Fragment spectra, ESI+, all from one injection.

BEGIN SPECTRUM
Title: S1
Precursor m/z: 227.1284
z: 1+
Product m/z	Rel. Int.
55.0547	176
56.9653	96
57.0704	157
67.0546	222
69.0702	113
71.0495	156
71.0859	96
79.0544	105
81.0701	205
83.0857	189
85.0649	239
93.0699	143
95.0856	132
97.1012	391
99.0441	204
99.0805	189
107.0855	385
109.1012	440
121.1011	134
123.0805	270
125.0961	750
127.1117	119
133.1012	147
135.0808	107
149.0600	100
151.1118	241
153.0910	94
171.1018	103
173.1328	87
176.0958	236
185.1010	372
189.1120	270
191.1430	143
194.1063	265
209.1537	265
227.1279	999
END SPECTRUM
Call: The ion is C12H19O4+. May be an in-source fragment. Retention time: 2.9 min.
Annotated peaks: 55.0547: C4H7+; 57.0704: C4H9+; 67.0546: C5H7+; 69.0702: C5H9+; 71.0495: C4H7O+; 71.0859: C5H11+; 79.0544: C6H7+; 81.0701: C6H9+; 83.0857: C6H11+; 85.0649: C5H9O+; 93.0699: C7H9+; 95.0856: C7H11+; 97.1012: C7H13+; 99.0441: C5H7O2+; 99.0805: C6H11O+; 107.0855: C8H11+; 109.1012: C8H13+; 121.1011: C9H13+; 123.0805: C8H11O+; 125.0961: C8H13O+; 127.1117: C8H15O+; 133.1012: C10H13+ (C2H6O4 lost); 135.0808: C9H11O+ (C3H8O3 lost); 149.0600: C9H9O2+ (C3H10O2 lost); 151.1118: C10H15O+ (C2H4O3 lost); 153.0910: C9H13O2+ (C3H6O2 lost); 171.1018: C9H15O3+ (C3H4O lost); 189.1120: C9H17O4+ (C3H2 lost); 227.1279: C12H19O4+ (precursor)

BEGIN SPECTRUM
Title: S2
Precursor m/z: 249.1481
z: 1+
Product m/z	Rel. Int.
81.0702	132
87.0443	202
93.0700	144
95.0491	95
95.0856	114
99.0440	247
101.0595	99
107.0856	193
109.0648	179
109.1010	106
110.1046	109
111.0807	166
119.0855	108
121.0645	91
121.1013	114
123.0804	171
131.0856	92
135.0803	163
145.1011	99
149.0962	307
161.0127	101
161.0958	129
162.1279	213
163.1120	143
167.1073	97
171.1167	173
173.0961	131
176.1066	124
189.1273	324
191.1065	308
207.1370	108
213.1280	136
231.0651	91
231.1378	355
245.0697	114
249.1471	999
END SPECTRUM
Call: The ion is C15H21O3+. Retention time: 2.4 min.
Annotated peaks: 81.0702: C6H9+; 87.0443: C4H7O2+; 93.0700: C7H9+; 95.0491: C6H7O+; 95.0856: C7H11+; 99.0440: C5H7O2+; 101.0595: C5H9O2+; 107.0856: C8H11+; 109.0648: C7H9O+; 109.1010: C8H13+; 111.0807: C7H11O+; 119.0855: C9H11+; 121.0645: C8H9O+; 121.1013: C9H13+; 123.0804: C8H11O+; 131.0856: C10H11+; 135.0803: C9H11O+; 145.1011: C11H13+; 149.0962: C10H13O+; 161.0958: C11H13O+ (C4H8O2 lost); 163.1120: C11H15O+ (C4H6O2 lost); 167.1073: C10H15O2+ (C5H6O lost); 171.1167: C13H15+ (C2H6O3 lost); 173.0961: C12H13O+ (C3H8O2 lost); 189.1273: C13H17O+ (C2H4O2 lost); 191.1065: C12H15O2+ (C3H6O lost); 213.1280: C15H17O+ (2 H2O lost); 231.1378: C15H19O2+ (H2O lost); 249.1471: C15H21O3+ (precursor)

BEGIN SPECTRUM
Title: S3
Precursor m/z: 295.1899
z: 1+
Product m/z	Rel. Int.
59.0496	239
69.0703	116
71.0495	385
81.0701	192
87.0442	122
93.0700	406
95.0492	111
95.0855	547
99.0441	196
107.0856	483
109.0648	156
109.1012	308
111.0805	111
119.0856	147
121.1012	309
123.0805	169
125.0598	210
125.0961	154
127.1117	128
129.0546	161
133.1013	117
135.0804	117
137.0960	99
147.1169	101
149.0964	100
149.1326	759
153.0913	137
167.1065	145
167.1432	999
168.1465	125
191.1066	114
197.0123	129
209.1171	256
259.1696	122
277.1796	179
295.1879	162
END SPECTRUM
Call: The ion is C17H27O4+. Retention time: 2.5 min.
Annotated peaks: 59.0496: C3H7O+; 69.0703: C5H9+; 71.0495: C4H7O+; 81.0701: C6H9+; 87.0442: C4H7O2+; 93.0700: C7H9+; 95.0492: C6H7O+; 95.0855: C7H11+; 99.0441: C5H7O2+; 107.0856: C8H11+; 109.0648: C7H9O+; 109.1012: C8H13+; 111.0805: C7H11O+; 119.0856: C9H11+; 121.1012: C9H13+; 123.0805: C8H11O+; 125.0598: C7H9O2+; 125.0961: C8H13O+; 127.1117: C8H15O+; 129.0546: C6H9O3+; 133.1013: C10H13+; 135.0804: C9H11O+; 137.0960: C9H13O+; 147.1169: C11H15+; 149.0964: C10H13O+; 149.1326: C11H17+; 153.0913: C9H13O2+; 167.1065: C10H15O2+; 167.1432: C11H19O+; 191.1066: C12H15O2+; 209.1171: C12H17O3+ (C5H10O lost); 259.1696: C17H23O2+ (2 H2O lost); 277.1796: C17H25O3+ (H2O lost); 295.1879: C17H27O4+ (precursor)

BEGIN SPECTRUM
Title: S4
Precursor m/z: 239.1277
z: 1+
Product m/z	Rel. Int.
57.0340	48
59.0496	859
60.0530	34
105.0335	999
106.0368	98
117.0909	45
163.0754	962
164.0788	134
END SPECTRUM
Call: Likely formula C13H18O4 ([M+H]+, ion C13H19O4+). Class: Benzene and substituted derivatives. Retention time: 3.1 min.
Possible structures for C13H18O4 [M+H]+ (probability): 1-(1-hydroxypropan-2-yloxy)propan-2-yl benzoate, CC(CO)OCC(C)OC(=O)c1ccccc1 (5%); 3-(3-hydroxypropoxy)propyl benzoate, O=C(OCCCOCCCO)c1ccccc1 (4%); 1-(2-hydroxypropoxy)propan-2-yl benzoate, CC(O)COCC(C)OC(=O)c1ccccc1 (3%); none of these (88%)
Annotated peaks: 57.0340: C3H5O+; 59.0496: C3H7O+; 105.0335: C7H5O+; 117.0909: C6H13O2+; 163.0754: C10H11O2+ (C3H8O2 lost)

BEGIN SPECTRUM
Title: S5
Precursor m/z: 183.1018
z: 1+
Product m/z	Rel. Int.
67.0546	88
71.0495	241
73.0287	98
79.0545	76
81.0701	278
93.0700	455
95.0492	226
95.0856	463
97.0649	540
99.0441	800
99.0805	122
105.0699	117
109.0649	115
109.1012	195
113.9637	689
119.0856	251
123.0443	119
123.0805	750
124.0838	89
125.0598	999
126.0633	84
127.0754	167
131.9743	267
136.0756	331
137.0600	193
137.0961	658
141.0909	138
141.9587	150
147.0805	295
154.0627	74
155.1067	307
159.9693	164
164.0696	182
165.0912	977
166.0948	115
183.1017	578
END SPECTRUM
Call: The ion is C10H15O3+. Retention time: 1.7 min.
Annotated peaks: 67.0546: C5H7+; 71.0495: C4H7O+; 73.0287: C3H5O2+; 79.0545: C6H7+; 81.0701: C6H9+; 93.0700: C7H9+ (C3H6O3 lost); 95.0492: C6H7O+ (C4H8O2 lost); 95.0856: C7H11+ (C3H4O3 lost); 97.0649: C6H9O+ (C4H6O2 lost); 99.0441: C5H7O2+ (C5H8O lost); 99.0805: C6H11O+ (C4H4O2 lost); 105.0699: C8H9+ (C2H6O3 lost); 109.0649: C7H9O+ (C3H6O2 lost); 109.1012: C8H13+ (C2H2O3 lost); 119.0856: C9H11+ (CH2O2 + H2O lost); 123.0443: C7H7O2+ (C3H8O lost); 123.0805: C8H11O+ (C2H4O2 lost); 125.0598: C7H9O2+ (C3H6O lost); 127.0754: C7H11O2+ (C3H4O lost); 137.0600: C8H9O2+ (C2H6O lost); 137.0961: C9H13O+ (CH2O2 lost); 141.0909: C8H13O2+ (C2H2O lost); 147.0805: C10H11O+ (2 H2O lost); 155.1067: C9H15O2+ (CO lost); 165.0912: C10H13O2+ (H2O lost); 183.1017: C10H15O3+ (precursor)

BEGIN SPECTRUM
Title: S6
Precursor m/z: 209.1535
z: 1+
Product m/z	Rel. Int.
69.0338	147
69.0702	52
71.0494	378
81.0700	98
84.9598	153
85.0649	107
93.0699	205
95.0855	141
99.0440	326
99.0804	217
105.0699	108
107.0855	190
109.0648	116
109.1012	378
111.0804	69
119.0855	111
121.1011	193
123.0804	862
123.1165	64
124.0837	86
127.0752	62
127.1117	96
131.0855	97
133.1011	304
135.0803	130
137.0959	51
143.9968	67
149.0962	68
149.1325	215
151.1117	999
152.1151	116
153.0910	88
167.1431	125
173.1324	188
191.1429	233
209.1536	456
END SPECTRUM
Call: The ion is C13H21O2+. Retention time: 2.2 min.
Annotated peaks: 69.0338: C4H5O+; 69.0702: C5H9+; 71.0494: C4H7O+; 81.0700: C6H9+; 85.0649: C5H9O+; 93.0699: C7H9+; 95.0855: C7H11+; 99.0440: C5H7O2+; 99.0804: C6H11O+; 105.0699: C8H9+; 107.0855: C8H11+; 109.0648: C7H9O+; 109.1012: C8H13+; 111.0804: C7H11O+ (C6H10O lost); 119.0855: C9H11+ (C4H10O2 lost); 121.1011: C9H13+ (C4H8O2 lost); 123.0804: C8H11O+ (C5H10O lost); 123.1165: C9H15+ (C4H6O2 lost); 127.0752: C7H11O2+ (C6H10 lost); 127.1117: C8H15O+ (C5H6O lost); 131.0855: C10H11+ (C3H10O2 lost); 133.1011: C10H13+ (C3H8O2 lost); 135.0803: C9H11O+ (C4H10O lost); 137.0959: C9H13O+ (C4H8O lost); 149.0962: C10H13O+ (C3H8O lost); 149.1325: C11H17+ (C2H4O2 lost); 151.1117: C10H15O+ (C3H6O lost); 153.0910: C9H13O2+ (C4H8 lost); 167.1431: C11H19O+ (C2H2O lost); 173.1324: C13H17+ (2 H2O lost); 191.1429: C13H19O+ (H2O lost); 209.1536: C13H21O2+ (precursor)

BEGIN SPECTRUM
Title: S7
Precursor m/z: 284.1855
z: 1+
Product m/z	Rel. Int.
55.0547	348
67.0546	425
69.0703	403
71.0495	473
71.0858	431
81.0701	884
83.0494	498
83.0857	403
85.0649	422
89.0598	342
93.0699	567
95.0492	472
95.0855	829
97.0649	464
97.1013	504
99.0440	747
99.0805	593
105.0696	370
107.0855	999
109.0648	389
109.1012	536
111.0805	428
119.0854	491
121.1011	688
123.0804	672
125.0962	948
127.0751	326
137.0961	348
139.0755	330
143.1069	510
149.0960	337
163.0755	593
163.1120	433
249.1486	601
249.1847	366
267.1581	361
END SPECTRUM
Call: The ion is C15H26NO4+. Retention time: 3.1 min.
Annotated peaks: 55.0547: C4H7+; 67.0546: C5H7+; 69.0703: C5H9+; 71.0495: C4H7O+; 71.0858: C5H11+; 81.0701: C6H9+; 83.0494: C5H7O+; 83.0857: C6H11+; 85.0649: C5H9O+; 93.0699: C7H9+; 95.0492: C6H7O+; 95.0855: C7H11+; 97.0649: C6H9O+; 97.1013: C7H13+; 99.0440: C5H7O2+; 99.0805: C6H11O+; 105.0696: C8H9+; 107.0855: C8H11+; 109.0648: C7H9O+; 109.1012: C8H13+; 111.0805: C7H11O+; 119.0854: C9H11+; 121.1011: C9H13+; 123.0804: C8H11O+; 125.0962: C8H13O+; 127.0751: C7H11O2+; 137.0961: C9H13O+; 139.0755: C8H11O2+; 143.1069: C8H15O2+; 149.0960: C10H13O+; 163.1120: C11H15O+; 249.1486: C15H21O3+ (H2O + NH3 lost); 267.1581: C15H23O4+ (NH3 lost)

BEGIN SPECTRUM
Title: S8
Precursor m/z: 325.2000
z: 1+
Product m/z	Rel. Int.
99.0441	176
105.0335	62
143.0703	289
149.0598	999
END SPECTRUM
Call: The ion is C18H29O5+. Class: Benzene and substituted derivatives. Retention time: 3.1 min.
Annotated peaks: 99.0441: C5H7O2+; 105.0335: C7H5O+; 143.0703: C7H11O3+; 149.0598: C9H9O2+

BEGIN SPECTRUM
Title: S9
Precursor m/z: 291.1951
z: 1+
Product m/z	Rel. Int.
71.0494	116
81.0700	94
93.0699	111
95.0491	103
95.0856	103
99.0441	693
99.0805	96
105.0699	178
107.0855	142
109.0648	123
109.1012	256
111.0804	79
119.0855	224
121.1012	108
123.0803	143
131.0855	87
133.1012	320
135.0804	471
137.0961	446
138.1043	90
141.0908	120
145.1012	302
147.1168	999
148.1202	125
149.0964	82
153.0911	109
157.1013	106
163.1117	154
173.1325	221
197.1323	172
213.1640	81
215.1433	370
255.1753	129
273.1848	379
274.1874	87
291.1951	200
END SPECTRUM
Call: The ion is C18H27O3+. Retention time: 2.6 min.
Annotated peaks: 71.0494: C4H7O+; 81.0700: C6H9+; 93.0699: C7H9+; 95.0491: C6H7O+; 95.0856: C7H11+; 99.0441: C5H7O2+; 99.0805: C6H11O+; 105.0699: C8H9+; 107.0855: C8H11+; 109.0648: C7H9O+; 109.1012: C8H13+; 111.0804: C7H11O+; 119.0855: C9H11+; 121.1012: C9H13+; 123.0803: C8H11O+; 131.0855: C10H11+; 133.1012: C10H13+; 135.0804: C9H11O+; 137.0961: C9H13O+; 141.0908: C8H13O2+; 145.1012: C11H13+; 147.1168: C11H15+; 149.0964: C10H13O+; 153.0911: C9H13O2+; 157.1013: C12H13+; 163.1117: C11H15O+; 173.1325: C13H17+; 197.1323: C15H17+ (C3H10O3 lost); 213.1640: C16H21+ (C2H6O3 lost); 215.1433: C15H19O+ (C3H8O2 lost); 255.1753: C18H23O+ (2 H2O lost); 273.1848: C18H25O2+ (H2O lost); 291.1951: C18H27O3+ (precursor)

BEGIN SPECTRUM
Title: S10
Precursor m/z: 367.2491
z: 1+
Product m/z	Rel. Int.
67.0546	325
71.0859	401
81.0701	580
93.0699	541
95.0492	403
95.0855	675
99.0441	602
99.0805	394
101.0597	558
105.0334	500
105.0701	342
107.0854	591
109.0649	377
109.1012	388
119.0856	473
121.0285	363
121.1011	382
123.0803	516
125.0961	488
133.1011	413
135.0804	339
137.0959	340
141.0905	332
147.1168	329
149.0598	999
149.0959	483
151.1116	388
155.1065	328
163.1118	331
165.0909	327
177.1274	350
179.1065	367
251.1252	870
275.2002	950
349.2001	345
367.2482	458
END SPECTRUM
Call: The ion is C21H35O5+. Retention time: 3.1 min.
Annotated peaks: 67.0546: C5H7+; 71.0859: C5H11+; 81.0701: C6H9+; 93.0699: C7H9+; 95.0492: C6H7O+; 95.0855: C7H11+; 99.0441: C5H7O2+; 99.0805: C6H11O+; 101.0597: C5H9O2+; 105.0334: C7H5O+; 105.0701: C8H9+; 107.0854: C8H11+; 109.0649: C7H9O+; 109.1012: C8H13+; 119.0856: C9H11+; 121.0285: C7H5O2+; 121.1011: C9H13+; 123.0803: C8H11O+; 125.0961: C8H13O+; 133.1011: C10H13+; 135.0804: C9H11O+; 137.0959: C9H13O+; 141.0905: C8H13O2+; 147.1168: C11H15+; 149.0598: C9H9O2+; 149.0959: C10H13O+; 151.1116: C10H15O+; 155.1065: C9H15O2+; 163.1118: C11H15O+; 165.0909: C10H13O2+; 177.1274: C12H17O+; 179.1065: C11H15O2+; 275.2002: C18H27O2+ (C3H8O3 lost); 367.2482: C21H35O5+ (precursor)

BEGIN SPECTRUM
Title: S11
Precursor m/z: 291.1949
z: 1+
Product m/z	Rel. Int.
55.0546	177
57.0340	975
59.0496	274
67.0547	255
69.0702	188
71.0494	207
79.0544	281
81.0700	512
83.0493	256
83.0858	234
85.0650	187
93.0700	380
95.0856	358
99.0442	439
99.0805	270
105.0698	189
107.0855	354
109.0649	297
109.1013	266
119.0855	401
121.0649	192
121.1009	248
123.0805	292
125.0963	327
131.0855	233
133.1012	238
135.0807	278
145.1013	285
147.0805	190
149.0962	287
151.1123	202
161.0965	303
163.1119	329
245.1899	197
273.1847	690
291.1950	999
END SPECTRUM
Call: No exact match. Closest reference: FA 18:3;O2 ([M+H-H2O]+ 293.2111), shifted by -2.0157 (-H2). Ion formula C18H27O3+. The scaffold is a hypothesis. Retention time: 3.0 min.
Annotated peaks: 55.0546: C4H7+; 57.0340: C3H5O+; 67.0547: C5H7+; 69.0702: C5H9+; 71.0494: C4H7O+; 79.0544: C6H7+; 81.0700: C6H9+; 83.0493: C5H7O+; 83.0858: C6H11+; 85.0650: C5H9O+; 93.0700: C7H9+; 95.0856: C7H11+; 105.0698: C8H9+; 107.0855: C8H11+; 109.0649: C7H9O+; 109.1013: C8H13+; 119.0855: C9H11+; 121.0649: C8H9O+; 121.1009: C9H13+; 123.0805: C8H11O+; 125.0963: C8H13O+; 131.0855: C10H11+; 133.1012: C10H13+; 135.0807: C9H11O+; 145.1013: C11H13+; 147.0805: C10H11O+; 149.0962: C10H13O+; 151.1123: C10H15O+; 161.0965: C11H13O+; 163.1119: C11H15O+; 273.1847: C18H25O2+ (H2O lost); 291.1950: C18H27O3+ (precursor)

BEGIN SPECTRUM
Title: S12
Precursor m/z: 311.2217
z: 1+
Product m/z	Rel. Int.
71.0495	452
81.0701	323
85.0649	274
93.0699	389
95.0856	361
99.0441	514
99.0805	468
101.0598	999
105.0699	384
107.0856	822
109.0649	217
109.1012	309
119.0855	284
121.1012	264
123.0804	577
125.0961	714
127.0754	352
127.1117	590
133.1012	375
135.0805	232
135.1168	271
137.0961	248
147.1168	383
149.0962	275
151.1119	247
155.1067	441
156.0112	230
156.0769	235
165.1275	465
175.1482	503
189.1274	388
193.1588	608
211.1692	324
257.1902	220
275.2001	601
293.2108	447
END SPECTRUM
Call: The ion is C18H31O4+. Retention time: 2.6 min.
Annotated peaks: 71.0495: C4H7O+; 81.0701: C6H9+; 85.0649: C5H9O+; 93.0699: C7H9+; 95.0856: C7H11+; 99.0441: C5H7O2+; 99.0805: C6H11O+; 101.0598: C5H9O2+; 105.0699: C8H9+; 107.0856: C8H11+; 109.0649: C7H9O+; 109.1012: C8H13+; 119.0855: C9H11+; 121.1012: C9H13+; 123.0804: C8H11O+; 125.0961: C8H13O+; 127.0754: C7H11O2+; 127.1117: C8H15O+; 133.1012: C10H13+; 135.0805: C9H11O+; 135.1168: C10H15+; 137.0961: C9H13O+; 147.1168: C11H15+; 149.0962: C10H13O+; 151.1119: C10H15O+; 155.1067: C9H15O2+; 165.1275: C11H17O+; 175.1482: C13H19+; 193.1588: C13H21O+; 211.1692: C13H23O2+; 257.1902: C18H25O+ (3 H2O lost); 275.2001: C18H27O2+ (2 H2O lost); 293.2108: C18H29O3+ (H2O lost)

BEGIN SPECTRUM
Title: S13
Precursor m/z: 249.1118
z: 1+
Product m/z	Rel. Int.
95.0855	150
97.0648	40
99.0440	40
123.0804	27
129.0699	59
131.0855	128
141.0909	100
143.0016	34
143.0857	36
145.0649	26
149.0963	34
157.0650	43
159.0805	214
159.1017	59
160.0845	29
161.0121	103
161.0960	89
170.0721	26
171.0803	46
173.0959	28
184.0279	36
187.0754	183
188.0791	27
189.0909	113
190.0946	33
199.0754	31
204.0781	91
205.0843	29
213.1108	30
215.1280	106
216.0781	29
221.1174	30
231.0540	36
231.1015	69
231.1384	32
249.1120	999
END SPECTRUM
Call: The ion is C14H17O4+. Retention time: 2.0 min.
Annotated peaks: 95.0855: C7H11+; 97.0648: C6H9O+; 99.0440: C5H7O2+; 123.0804: C8H11O+; 129.0699: C10H9+; 131.0855: C10H11+; 141.0909: C8H13O2+; 143.0857: C11H11+; 145.0649: C10H9O+; 149.0963: C10H13O+; 157.0650: C11H9O+ (C3H8O3 lost); 159.0805: C11H11O+ (C3H6O3 lost); 161.0960: C11H13O+ (C3H4O3 lost); 170.0721: C12H10O+•; 171.0803: C12H11O+ (C2H6O3 lost); 173.0959: C12H13O+ (C2H4O3 lost); 187.0754: C12H11O2+ (C2H6O2 lost); 189.0909: C12H13O2+ (C2H4O2 lost); 199.0754: C13H11O2+ (CH6O2 lost); 204.0781: C12H12O3+•; 216.0781: C13H12O3+•; 221.1174: C13H17O3+ (CO lost); 231.1015: C14H15O3+ (H2O lost); 249.1120: C14H17O4+ (precursor)

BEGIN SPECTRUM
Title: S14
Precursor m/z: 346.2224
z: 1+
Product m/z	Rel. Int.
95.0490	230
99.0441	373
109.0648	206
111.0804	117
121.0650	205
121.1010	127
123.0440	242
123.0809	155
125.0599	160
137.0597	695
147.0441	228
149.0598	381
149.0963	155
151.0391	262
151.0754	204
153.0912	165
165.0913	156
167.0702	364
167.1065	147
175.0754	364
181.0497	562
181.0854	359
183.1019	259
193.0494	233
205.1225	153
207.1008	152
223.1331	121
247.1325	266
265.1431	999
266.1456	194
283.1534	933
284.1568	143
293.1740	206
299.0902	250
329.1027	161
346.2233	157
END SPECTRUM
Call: Likely formula C17H28O6 ([M+NH4]+, ion C17H32NO6+). Retention time: 2.0 min.
Annotated peaks: 95.0490: C6H7O+; 99.0441: C5H7O2+; 109.0648: C7H9O+; 111.0804: C7H11O+; 121.0650: C8H9O+; 121.1010: C9H13+; 123.0440: C7H7O2+; 123.0809: C8H11O+; 125.0599: C7H9O2+; 137.0597: C8H9O2+; 147.0441: C9H7O2+; 149.0598: C9H9O2+; 149.0963: C10H13O+; 151.0391: C8H7O3+; 151.0754: C9H11O2+; 153.0912: C9H13O2+; 165.0913: C10H13O2+; 167.0702: C9H11O3+; 167.1065: C10H15O2+; 175.0754: C11H11O2+; 181.0497: C9H9O4+; 181.0854: C10H13O3+; 183.1019: C10H15O3+; 247.1325: C15H19O3+ (C2H13NO3 lost); 265.1431: C15H21O4+ (C2H11NO2 lost); 283.1534: C15H23O5+ (C2H9NO lost); 293.1740: C17H25O4+ (2 H2O + NH3 lost); 346.2233: C17H32NO6+ (precursor)

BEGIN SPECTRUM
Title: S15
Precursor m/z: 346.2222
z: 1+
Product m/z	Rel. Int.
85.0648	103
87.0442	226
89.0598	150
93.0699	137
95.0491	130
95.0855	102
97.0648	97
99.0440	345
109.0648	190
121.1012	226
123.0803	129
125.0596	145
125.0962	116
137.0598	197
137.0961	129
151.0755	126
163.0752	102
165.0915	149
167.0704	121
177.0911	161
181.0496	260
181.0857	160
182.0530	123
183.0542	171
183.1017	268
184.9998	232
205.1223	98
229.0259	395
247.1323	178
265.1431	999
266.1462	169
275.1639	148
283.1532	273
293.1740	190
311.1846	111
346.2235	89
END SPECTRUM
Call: Likely formula C17H28O6 ([M+NH4]+, ion C17H32NO6+). Retention time: 2.1 min.
Annotated peaks: 85.0648: C5H9O+; 87.0442: C4H7O2+; 89.0598: C4H9O2+; 93.0699: C7H9+; 95.0491: C6H7O+; 95.0855: C7H11+; 97.0648: C6H9O+; 99.0440: C5H7O2+; 109.0648: C7H9O+; 121.1012: C9H13+; 123.0803: C8H11O+; 125.0596: C7H9O2+; 125.0962: C8H13O+; 137.0598: C8H9O2+; 137.0961: C9H13O+; 151.0755: C9H11O2+; 163.0752: C10H11O2+; 165.0915: C10H13O2+; 167.0704: C9H11O3+; 177.0911: C11H13O2+; 181.0496: C9H9O4+; 181.0857: C10H13O3+; 183.1017: C10H15O3+; 247.1323: C15H19O3+ (C2H13NO3 lost); 265.1431: C15H21O4+ (C2H11NO2 lost); 275.1639: C17H23O3+ (H9NO3 lost); 283.1532: C15H23O5+ (C2H9NO lost); 293.1740: C17H25O4+ (2 H2O + NH3 lost); 311.1846: C17H27O5+ (H2O + NH3 lost); 346.2235: C17H32NO6+ (precursor)

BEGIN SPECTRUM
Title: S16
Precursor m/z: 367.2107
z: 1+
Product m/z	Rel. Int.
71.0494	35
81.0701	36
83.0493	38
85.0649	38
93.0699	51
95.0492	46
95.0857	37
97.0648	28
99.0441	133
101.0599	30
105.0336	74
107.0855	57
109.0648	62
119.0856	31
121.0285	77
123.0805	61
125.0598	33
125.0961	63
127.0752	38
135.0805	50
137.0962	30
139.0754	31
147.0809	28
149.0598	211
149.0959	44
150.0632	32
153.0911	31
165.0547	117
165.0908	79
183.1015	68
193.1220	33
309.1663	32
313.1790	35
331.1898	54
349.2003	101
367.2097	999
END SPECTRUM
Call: The ion is C20H31O6+. Retention time: 2.6 min.
Annotated peaks: 71.0494: C4H7O+; 81.0701: C6H9+; 83.0493: C5H7O+; 85.0649: C5H9O+; 93.0699: C7H9+; 95.0492: C6H7O+; 95.0857: C7H11+; 97.0648: C6H9O+; 99.0441: C5H7O2+; 101.0599: C5H9O2+; 105.0336: C7H5O+; 107.0855: C8H11+; 109.0648: C7H9O+; 119.0856: C9H11+; 121.0285: C7H5O2+; 123.0805: C8H11O+; 125.0598: C7H9O2+; 125.0961: C8H13O+; 127.0752: C7H11O2+; 135.0805: C9H11O+; 137.0962: C9H13O+; 139.0754: C8H11O2+; 147.0809: C10H11O+; 149.0598: C9H9O2+; 149.0959: C10H13O+; 153.0911: C9H13O2+; 165.0547: C9H9O3+; 165.0908: C10H13O2+; 183.1015: C10H15O3+; 193.1220: C12H17O2+; 313.1790: C20H25O3+ (3 H2O lost); 331.1898: C20H27O4+ (2 H2O lost); 349.2003: C20H29O5+ (H2O lost); 367.2097: C20H31O6+ (precursor)

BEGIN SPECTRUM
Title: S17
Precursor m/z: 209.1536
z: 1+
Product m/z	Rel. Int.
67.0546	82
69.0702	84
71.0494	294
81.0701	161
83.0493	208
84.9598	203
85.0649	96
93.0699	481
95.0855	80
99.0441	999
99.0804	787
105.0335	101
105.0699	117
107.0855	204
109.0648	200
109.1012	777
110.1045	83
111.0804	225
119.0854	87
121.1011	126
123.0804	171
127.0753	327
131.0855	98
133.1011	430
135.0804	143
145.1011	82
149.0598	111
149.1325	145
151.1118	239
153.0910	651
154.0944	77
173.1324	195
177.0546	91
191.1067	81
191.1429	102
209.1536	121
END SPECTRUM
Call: The ion is C13H21O2+. Retention time: 2.6 min.
Annotated peaks: 67.0546: C5H7+; 69.0702: C5H9+; 71.0494: C4H7O+; 81.0701: C6H9+; 83.0493: C5H7O+; 85.0649: C5H9O+; 93.0699: C7H9+; 95.0855: C7H11+; 99.0441: C5H7O2+; 99.0804: C6H11O+; 105.0335: C7H5O+; 105.0699: C8H9+; 107.0855: C8H11+; 109.0648: C7H9O+; 109.1012: C8H13+; 111.0804: C7H11O+ (C6H10O lost); 119.0854: C9H11+ (C4H10O2 lost); 121.1011: C9H13+ (C4H8O2 lost); 123.0804: C8H11O+ (C5H10O lost); 127.0753: C7H11O2+ (C6H10 lost); 131.0855: C10H11+ (C3H10O2 lost); 133.1011: C10H13+ (C3H8O2 lost); 135.0804: C9H11O+ (C4H10O lost); 145.1011: C11H13+ (C2H8O2 lost); 149.1325: C11H17+ (C2H4O2 lost); 151.1118: C10H15O+ (C3H6O lost); 153.0910: C9H13O2+ (C4H8 lost); 173.1324: C13H17+ (2 H2O lost); 191.1429: C13H19O+ (H2O lost); 209.1536: C13H21O2+ (precursor)

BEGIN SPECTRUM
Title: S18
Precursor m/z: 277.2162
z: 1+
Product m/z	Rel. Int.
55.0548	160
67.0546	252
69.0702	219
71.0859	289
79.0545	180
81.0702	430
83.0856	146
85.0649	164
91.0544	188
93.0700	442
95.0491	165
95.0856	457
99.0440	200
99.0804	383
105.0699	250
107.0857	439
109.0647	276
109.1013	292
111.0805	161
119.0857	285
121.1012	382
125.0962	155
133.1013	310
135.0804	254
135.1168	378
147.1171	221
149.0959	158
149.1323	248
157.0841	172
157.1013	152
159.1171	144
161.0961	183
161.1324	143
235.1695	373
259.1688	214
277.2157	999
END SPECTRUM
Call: The ion is C18H29O2+. Retention time: 3.2 min.
Annotated peaks: 55.0548: C4H7+; 67.0546: C5H7+; 69.0702: C5H9+; 71.0859: C5H11+; 79.0545: C6H7+; 81.0702: C6H9+; 83.0856: C6H11+; 85.0649: C5H9O+; 91.0544: C7H7+; 93.0700: C7H9+; 95.0491: C6H7O+; 95.0856: C7H11+; 99.0440: C5H7O2+; 99.0804: C6H11O+; 105.0699: C8H9+; 107.0857: C8H11+; 109.0647: C7H9O+; 109.1013: C8H13+; 111.0805: C7H11O+; 119.0857: C9H11+; 121.1012: C9H13+; 125.0962: C8H13O+; 133.1013: C10H13+; 135.0804: C9H11O+; 135.1168: C10H15+; 147.1171: C11H15+; 149.0959: C10H13O+; 149.1323: C11H17+; 159.1171: C12H15+; 161.0961: C11H13O+; 161.1324: C12H17+; 235.1695: C15H23O2+ (C3H6 lost); 277.2157: C18H29O2+ (precursor)

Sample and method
Source: Homo sapiens
Mass spectrometer: Q Exactive
Material: arm skin swab
Extract: ethanol-water (9:1)
Method: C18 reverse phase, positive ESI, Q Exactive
Time: day 4
Tags: SEED, untargeted metabolomics, fecal
